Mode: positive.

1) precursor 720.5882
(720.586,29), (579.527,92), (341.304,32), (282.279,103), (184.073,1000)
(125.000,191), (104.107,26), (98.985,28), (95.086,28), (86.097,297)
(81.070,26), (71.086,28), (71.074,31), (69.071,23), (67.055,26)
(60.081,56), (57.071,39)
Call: Level 3: PC O-32:0 | C40H82NO7P | [M+H]+. Only the total of carbons and double bonds is known. Observed at 3.3 min.
Annotated peaks: m/z 720.586 C40H83NO7P+ (precursor) | m/z 184.073 C5H15NO4P+ | m/z 125.000 C2H6O4P+ | m/z 86.097 C5H12N+ | m/z 60.081 C3H10N+

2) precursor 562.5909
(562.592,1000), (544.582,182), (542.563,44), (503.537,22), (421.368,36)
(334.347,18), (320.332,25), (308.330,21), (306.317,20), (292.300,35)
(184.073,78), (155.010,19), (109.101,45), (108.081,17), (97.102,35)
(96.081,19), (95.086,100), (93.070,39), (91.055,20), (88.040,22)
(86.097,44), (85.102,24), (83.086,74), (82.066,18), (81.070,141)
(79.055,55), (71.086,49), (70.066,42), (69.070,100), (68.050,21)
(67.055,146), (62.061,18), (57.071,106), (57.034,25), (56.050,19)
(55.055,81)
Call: Level 4: C38H76NO+. Observed at 3.3 min.
Annotated peaks: m/z 562.592 C38H76NO+ (precursor) | m/z 544.582 C38H74N+ loss of H2O | m/z 334.347 C23H44N+ | m/z 320.332 C22H42N+ | m/z 306.317 C21H40N+ | m/z 292.300 C20H38N+ | m/z 109.101 C8H13+ | m/z 108.081 C7H10N+ | m/z 97.102 C7H13+ | m/z 96.081 C6H10N+ | m/z 95.086 C7H11+ | m/z 93.070 C7H9+ | m/z 91.055 C7H7+ | m/z 86.097 C5H12N+ | m/z 85.102 C6H13+ | m/z 83.086 C6H11+ | m/z 82.066 C5H8N+ | m/z 81.070 C6H9+ | m/z 79.055 C6H7+ | m/z 71.086 C5H11+ | m/z 70.066 C4H8N+ | m/z 69.070 C5H9+ | m/z 68.050 C4H6N+ | m/z 67.055 C5H7+ | m/z 62.061 C2H8NO+ | m/z 57.071 C4H9+ | m/z 57.034 C3H5O+ | m/z 56.050 C3H6N+ | m/z 55.055 C4H7+

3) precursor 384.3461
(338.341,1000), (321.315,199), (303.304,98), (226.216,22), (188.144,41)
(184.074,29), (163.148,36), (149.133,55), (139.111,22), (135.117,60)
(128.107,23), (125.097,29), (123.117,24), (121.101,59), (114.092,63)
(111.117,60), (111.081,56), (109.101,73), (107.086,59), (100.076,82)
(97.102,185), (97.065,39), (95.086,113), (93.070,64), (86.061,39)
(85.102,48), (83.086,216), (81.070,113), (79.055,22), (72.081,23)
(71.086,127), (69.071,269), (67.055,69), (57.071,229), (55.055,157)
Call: C23H46NO3+; most likely C23H45NO3 as [M+H]+. No structure assigned. Confidence 0.95. Observed at 3.3 min.
Annotated peaks: m/z 338.341 C22H44NO+ loss of CH2O2 | m/z 188.144 C13H18N+ loss of C10H28O3 | m/z 149.133 C11H17+ | m/z 135.117 C10H15+ | m/z 121.101 C9H13+ | m/z 114.092 C6H12NO+ | m/z 111.117 C8H15+ | m/z 111.081 C7H11O+ | m/z 109.101 C8H13+ | m/z 107.086 C8H11+ | m/z 100.076 C5H10NO+ | m/z 97.102 C7H13+ | m/z 95.086 C7H11+ | m/z 93.070 C7H9+ | m/z 85.102 C6H13+ | m/z 83.086 C6H11+ | m/z 81.070 C6H9+ | m/z 71.086 C5H11+ | m/z 69.071 C5H9+ | m/z 67.055 C5H7+ | m/z 57.071 C4H9+ | m/z 55.055 C4H7+

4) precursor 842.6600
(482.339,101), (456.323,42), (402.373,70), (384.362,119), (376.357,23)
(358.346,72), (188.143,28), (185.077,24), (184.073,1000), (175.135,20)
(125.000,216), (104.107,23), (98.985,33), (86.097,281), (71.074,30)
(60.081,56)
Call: phosphatidylcholine; PC 40:2; C48H92NO8P; [M+H]+. Sum composition; the individual chains are not resolved. Observed at 3.4 min.
Annotated peaks: m/z 402.373 C27H48NO+ | m/z 384.362 C27H46N+ | m/z 184.073 C5H15NO4P+ | m/z 125.000 C2H6O4P+ | m/z 86.097 C5H12N+ | m/z 60.081 C3H10N+

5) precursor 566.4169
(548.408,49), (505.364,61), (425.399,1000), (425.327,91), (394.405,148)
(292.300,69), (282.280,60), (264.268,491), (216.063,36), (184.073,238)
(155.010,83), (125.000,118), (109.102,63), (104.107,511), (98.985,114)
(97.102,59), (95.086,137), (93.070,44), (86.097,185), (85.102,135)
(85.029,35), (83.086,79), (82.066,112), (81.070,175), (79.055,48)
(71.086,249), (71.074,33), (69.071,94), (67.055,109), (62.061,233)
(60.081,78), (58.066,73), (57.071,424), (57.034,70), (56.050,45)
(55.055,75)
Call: The ion is C29H61NO7P+. Confidence 0.99. Observed at 3.4 min.
Annotated peaks: m/z 548.408 C29H59NO6P+ loss of H2O | m/z 425.399 C27H53O3+ loss of C2H8NO4P | m/z 394.405 C26H52NO+ loss of C3H9O6P | m/z 292.300 C20H38N+ | m/z 282.280 C18H36NO+ | m/z 184.073 C5H15NO4P+ | m/z 155.010 C3H8O5P+ | m/z 125.000 C2H6O4P+ | m/z 109.102 C8H13+ | m/z 104.107 C5H14NO+ | m/z 98.985 H4O4P+ | m/z 97.102 C7H13+ | m/z 95.086 C7H11+ | m/z 93.070 C7H9+ | m/z 86.097 C5H12N+ | m/z 85.102 C6H13+ | m/z 83.086 C6H11+ | m/z 82.066 C5H8N+ | m/z 81.070 C6H9+ | m/z 79.055 C6H7+ | m/z 71.086 C5H11+ | m/z 69.071 C5H9+ | m/z 67.055 C5H7+ | m/z 62.061 C2H8NO+ | m/z 60.081 C3H10N+ | m/z 58.066 C3H8N+ | m/z 57.071 C4H9+ | m/z 57.034 C3H5O+ | m/z 56.050 C3H6N+ | m/z 55.055 C4H7+

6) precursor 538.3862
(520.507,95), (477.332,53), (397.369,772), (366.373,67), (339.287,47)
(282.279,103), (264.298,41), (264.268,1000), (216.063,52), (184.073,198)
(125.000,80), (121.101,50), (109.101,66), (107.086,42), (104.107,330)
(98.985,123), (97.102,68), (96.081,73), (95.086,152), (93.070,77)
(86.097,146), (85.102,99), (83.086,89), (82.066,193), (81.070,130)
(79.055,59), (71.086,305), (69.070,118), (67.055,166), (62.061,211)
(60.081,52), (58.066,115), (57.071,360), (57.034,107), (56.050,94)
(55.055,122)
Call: The ion is C27H57NO7P+. Confidence 0.99. Observed at 3.4 min.
Annotated peaks: m/z 397.369 C25H49O3+ loss of C2H8NO4P | m/z 366.373 C24H48NO+ loss of C3H9O6P | m/z 282.279 C18H36NO+ | m/z 264.268 C18H34N+ | m/z 216.063 C5H15NO6P+ | m/z 184.073 C5H15NO4P+ | m/z 125.000 C2H6O4P+ | m/z 121.101 C9H13+ | m/z 109.101 C8H13+ | m/z 107.086 C8H11+ | m/z 104.107 C5H14NO+ | m/z 98.985 H4O4P+ | m/z 97.102 C7H13+ | m/z 96.081 C6H10N+ | m/z 95.086 C7H11+ | m/z 93.070 C7H9+ | m/z 86.097 C5H12N+ | m/z 85.102 C6H13+ | m/z 83.086 C6H11+ | m/z 82.066 C5H8N+ | m/z 81.070 C6H9+ | m/z 79.055 C6H7+ | m/z 71.086 C5H11+ | m/z 69.070 C5H9+ | m/z 67.055 C5H7+ | m/z 62.061 C2H8NO+ | m/z 60.081 C3H10N+ | m/z 58.066 C3H8N+ | m/z 57.071 C4H9+ | m/z 57.034 C3H5O+ | m/z 56.050 C3H6N+ | m/z 55.055 C4H7+

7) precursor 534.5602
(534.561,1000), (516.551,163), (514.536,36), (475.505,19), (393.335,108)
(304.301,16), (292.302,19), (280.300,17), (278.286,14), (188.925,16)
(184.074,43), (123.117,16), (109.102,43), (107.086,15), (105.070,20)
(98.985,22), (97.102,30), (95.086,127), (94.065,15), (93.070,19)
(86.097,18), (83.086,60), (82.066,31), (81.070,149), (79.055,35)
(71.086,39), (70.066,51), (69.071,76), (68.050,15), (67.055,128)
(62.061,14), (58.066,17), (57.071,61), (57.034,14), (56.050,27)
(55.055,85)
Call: Best ion formula, uncertain: C36H72NO+. Confidence 0.80. Observed at 3.4 min.
Annotated peaks: m/z 534.561 C36H72NO+ (precursor) | m/z 516.551 C36H70N+ loss of H2O | m/z 292.302 C20H38N+ | m/z 280.300 C19H38N+ | m/z 278.286 C19H36N+ | m/z 123.117 C9H15+ | m/z 109.102 C8H13+ | m/z 107.086 C8H11+ | m/z 105.070 C8H9+ | m/z 97.102 C7H13+ | m/z 95.086 C7H11+ | m/z 94.065 C6H8N+ | m/z 93.070 C7H9+ | m/z 86.097 C5H12N+ | m/z 83.086 C6H11+ | m/z 82.066 C5H8N+ | m/z 81.070 C6H9+ | m/z 79.055 C6H7+ | m/z 71.086 C5H11+ | m/z 70.066 C4H8N+ | m/z 69.071 C5H9+ | m/z 68.050 C4H6N+ | m/z 67.055 C5H7+ | m/z 62.061 C2H8NO+ | m/z 58.066 C3H8N+ | m/z 57.071 C4H9+ | m/z 57.034 C3H5O+ | m/z 56.050 C3H6N+ | m/z 55.055 C4H7+

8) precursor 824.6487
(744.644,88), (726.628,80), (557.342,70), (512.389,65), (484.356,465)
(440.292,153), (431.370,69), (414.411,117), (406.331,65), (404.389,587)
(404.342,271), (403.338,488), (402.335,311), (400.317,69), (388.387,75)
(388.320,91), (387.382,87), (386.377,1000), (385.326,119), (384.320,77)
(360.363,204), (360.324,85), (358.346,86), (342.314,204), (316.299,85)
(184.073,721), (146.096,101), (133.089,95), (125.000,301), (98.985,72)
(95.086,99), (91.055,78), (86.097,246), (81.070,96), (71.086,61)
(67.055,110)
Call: [M+H]+ of PC O-40:4, C48H90NO7P (rule-based lipid annotation). Observed at 3.4 min.
Annotated peaks: m/z 744.644 C47H87NO3P+ loss of CH4O4 | m/z 512.389 C29H55NO4P+ | m/z 484.356 C27H51NO4P+ | m/z 431.370 C32H47+ | m/z 414.411 C29H52N+ | m/z 406.331 C25H44NO3+ | m/z 404.389 C27H50NO+ | m/z 403.338 C30H43+ | m/z 360.363 C25H46N+ | m/z 358.346 C25H44N+ | m/z 184.073 C5H15NO4P+ | m/z 146.096 C10H12N+ | m/z 125.000 C2H6O4P+ | m/z 98.985 H4O4P+ | m/z 95.086 C7H11+ | m/z 91.055 C7H7+ | m/z 86.097 C5H12N+ | m/z 81.070 C6H9+ | m/z 71.086 C5H11+ | m/z 67.055 C5H7+

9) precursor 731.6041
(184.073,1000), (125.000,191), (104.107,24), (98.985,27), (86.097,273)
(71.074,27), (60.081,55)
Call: SM 36:1;O2, C41H83N2O6P, [M+H]+; sphingomyelin by its class-specific fragments. Observed at 3.5 min.
Annotated peaks: m/z 184.073 C5H15NO4P+ | m/z 125.000 C2H6O4P+ | m/z 86.097 C5H12N+ | m/z 60.081 C3H10N+

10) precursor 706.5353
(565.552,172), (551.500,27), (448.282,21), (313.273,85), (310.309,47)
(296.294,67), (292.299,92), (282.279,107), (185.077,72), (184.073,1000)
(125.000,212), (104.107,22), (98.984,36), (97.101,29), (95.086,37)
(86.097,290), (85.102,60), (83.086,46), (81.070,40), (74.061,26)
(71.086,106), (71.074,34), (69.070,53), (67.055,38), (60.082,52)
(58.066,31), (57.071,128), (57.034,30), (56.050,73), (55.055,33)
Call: PC 30:0, C38H76NO8P, [M+H]+; phosphatidylcholine by its class-specific fragments. Sum composition; the individual chains are not resolved. Observed at 3.5 min.
Annotated peaks: m/z 313.273 C19H37O3+ | m/z 184.073 C5H15NO4P+ | m/z 125.000 C2H6O4P+ | m/z 86.097 C5H12N+ | m/z 85.102 C6H13+ | m/z 83.086 C6H11+ | m/z 71.086 C5H11+ | m/z 69.070 C5H9+ | m/z 60.082 C3H10N+ | m/z 57.071 C4H9+ | m/z 56.050 C3H6N+

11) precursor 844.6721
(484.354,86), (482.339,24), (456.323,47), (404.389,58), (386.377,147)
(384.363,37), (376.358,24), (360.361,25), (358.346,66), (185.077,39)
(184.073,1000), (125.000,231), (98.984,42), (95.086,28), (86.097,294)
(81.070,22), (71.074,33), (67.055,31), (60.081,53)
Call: Level 3: PC 40:1 | C48H94NO8P | [M+H]+. Observed at 3.6 min.
Annotated peaks: m/z 404.389 C27H50NO+ | m/z 358.346 C25H44N+ | m/z 184.073 C5H15NO4P+ | m/z 125.000 C2H6O4P+ | m/z 98.984 H4O4P+ | m/z 86.097 C5H12N+ | m/z 60.081 C3H10N+

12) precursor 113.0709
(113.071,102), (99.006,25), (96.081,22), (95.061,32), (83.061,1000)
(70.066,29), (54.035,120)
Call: The ion is C5H9N2O+. Confidence 1.00. Observed at 3.6 min.
Annotated peaks: m/z 113.071 C5H9N2O+ (precursor) | m/z 83.061 C4H7N2+ loss of CH2O | m/z 54.035 C3H4N+ loss of C2H5NO
Candidates for C5H8N2O [M+H]+, with the chance of each: 0.24 2H-pyrimidin-1-ylmethanol, OCN1C=CC=NC1 | 0.03 N#CCCN1COC1 (in silico) | 0.73 something else

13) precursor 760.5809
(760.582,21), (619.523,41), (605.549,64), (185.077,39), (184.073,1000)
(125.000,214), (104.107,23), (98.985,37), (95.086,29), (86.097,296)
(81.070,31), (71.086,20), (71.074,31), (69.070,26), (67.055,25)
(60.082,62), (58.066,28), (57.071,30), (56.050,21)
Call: Level 3: PC 34:1 | C42H82NO8P | [M+H]+. Sum composition; the individual chains are not resolved. Observed at 3.6 min.
Annotated peaks: m/z 760.582 C42H83NO8P+ (precursor) | m/z 619.523 C39H72O3P+ loss of C3H11NO5 | m/z 184.073 C5H15NO4P+ | m/z 125.000 C2H6O4P+ | m/z 86.097 C5H12N+ | m/z 60.082 C3H10N+

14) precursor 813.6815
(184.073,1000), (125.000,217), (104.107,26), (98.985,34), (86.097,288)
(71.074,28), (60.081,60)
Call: SM 42:2;O2, C47H93N2O6P, [M+H]+; sphingomyelin by its class-specific fragments. Observed at 3.7 min.
Annotated peaks: m/z 184.073 C5H15NO4P+ | m/z 125.000 C2H6O4P+ | m/z 86.097 C5H12N+ | m/z 60.081 C3H10N+

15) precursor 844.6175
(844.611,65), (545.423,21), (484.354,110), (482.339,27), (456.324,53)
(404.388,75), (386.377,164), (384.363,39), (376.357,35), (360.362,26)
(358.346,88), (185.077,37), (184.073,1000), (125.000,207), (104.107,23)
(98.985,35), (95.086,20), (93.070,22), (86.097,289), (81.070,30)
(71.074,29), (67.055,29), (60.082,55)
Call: ether phosphatidylcholine; PC O-42:8; C50H86NO7P; [M+H]+. Only the total of carbons and double bonds is known. Observed at 3.7 min.
Annotated peaks: m/z 456.324 C25H47NO4P+ | m/z 404.388 C27H50NO+ | m/z 358.346 C25H44N+ | m/z 184.073 C5H15NO4P+ | m/z 125.000 C2H6O4P+ | m/z 86.097 C5H12N+ | m/z 60.082 C3H10N+

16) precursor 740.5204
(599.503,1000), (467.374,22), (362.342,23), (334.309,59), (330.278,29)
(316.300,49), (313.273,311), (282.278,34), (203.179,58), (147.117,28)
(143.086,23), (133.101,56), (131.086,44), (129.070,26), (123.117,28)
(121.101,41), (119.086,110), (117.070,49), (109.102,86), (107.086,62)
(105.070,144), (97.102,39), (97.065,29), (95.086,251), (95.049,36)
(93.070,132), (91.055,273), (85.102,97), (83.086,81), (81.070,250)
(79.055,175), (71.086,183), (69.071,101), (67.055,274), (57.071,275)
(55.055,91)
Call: PE 36:4, C41H74NO8P, [M+H]+; phosphatidylethanolamine by its class-specific fragments. Observed at 3.7 min.
Annotated peaks: m/z 599.503 C39H67O4+ loss of C2H8NO4P | m/z 316.300 C22H38N+ | m/z 133.101 C10H13+ | m/z 131.086 C10H11+ | m/z 121.101 C9H13+ | m/z 119.086 C9H11+ | m/z 117.070 C9H9+ | m/z 109.102 C8H13+ | m/z 107.086 C8H11+ | m/z 105.070 C8H9+ | m/z 95.086 C7H11+ | m/z 93.070 C7H9+ | m/z 91.055 C7H7+ | m/z 85.102 C6H13+ | m/z 83.086 C6H11+ | m/z 81.070 C6H9+ | m/z 79.055 C6H7+ | m/z 71.086 C5H11+ | m/z 69.071 C5H9+ | m/z 67.055 C5H7+ | m/z 57.071 C4H9+ | m/z 55.055 C4H7+

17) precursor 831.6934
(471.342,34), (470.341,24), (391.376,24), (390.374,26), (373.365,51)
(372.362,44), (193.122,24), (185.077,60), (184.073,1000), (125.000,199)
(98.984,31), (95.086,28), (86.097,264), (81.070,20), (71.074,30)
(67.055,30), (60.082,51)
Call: The ion is C47H96N2O7P+. Another ion of the same compound would help confirm this. Confidence 0.92. Observed at 3.7 min.
Annotated peaks: m/z 184.073 C5H15NO4P+ | m/z 125.000 C2H6O4P+ | m/z 86.097 C5H12N+ | m/z 60.082 C3H10N+

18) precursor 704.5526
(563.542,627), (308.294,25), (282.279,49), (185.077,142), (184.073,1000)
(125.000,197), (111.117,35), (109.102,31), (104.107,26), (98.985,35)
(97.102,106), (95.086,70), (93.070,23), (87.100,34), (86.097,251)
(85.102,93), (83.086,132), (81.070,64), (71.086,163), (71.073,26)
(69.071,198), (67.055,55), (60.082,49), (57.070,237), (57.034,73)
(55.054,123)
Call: Lipid PE O-34:1 (C39H78NO7P, [M+H]+); chains and positions are not fixed. Confidence 0.93. Observed at 3.8 min.
Annotated peaks: m/z 563.542 C37H71O3+ loss of C2H8NO4P | m/z 282.279 C18H36NO+ | m/z 184.073 C5H15NO4P+ | m/z 125.000 C2H6O4P+ | m/z 97.102 C7H13+ | m/z 95.086 C7H11+ | m/z 86.097 C5H12N+ | m/z 85.102 C6H13+ | m/z 83.086 C6H11+ | m/z 81.070 C6H9+ | m/z 71.086 C5H11+ | m/z 69.071 C5H9+ | m/z 67.055 C5H7+ | m/z 60.082 C3H10N+ | m/z 57.070 C4H9+ | m/z 57.034 C3H5O+ | m/z 55.054 C4H7+

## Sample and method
MS platform: Q Exactive Plus
Study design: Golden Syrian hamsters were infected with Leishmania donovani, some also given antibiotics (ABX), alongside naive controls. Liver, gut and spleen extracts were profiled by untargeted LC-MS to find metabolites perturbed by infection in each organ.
Run type: blank
Method: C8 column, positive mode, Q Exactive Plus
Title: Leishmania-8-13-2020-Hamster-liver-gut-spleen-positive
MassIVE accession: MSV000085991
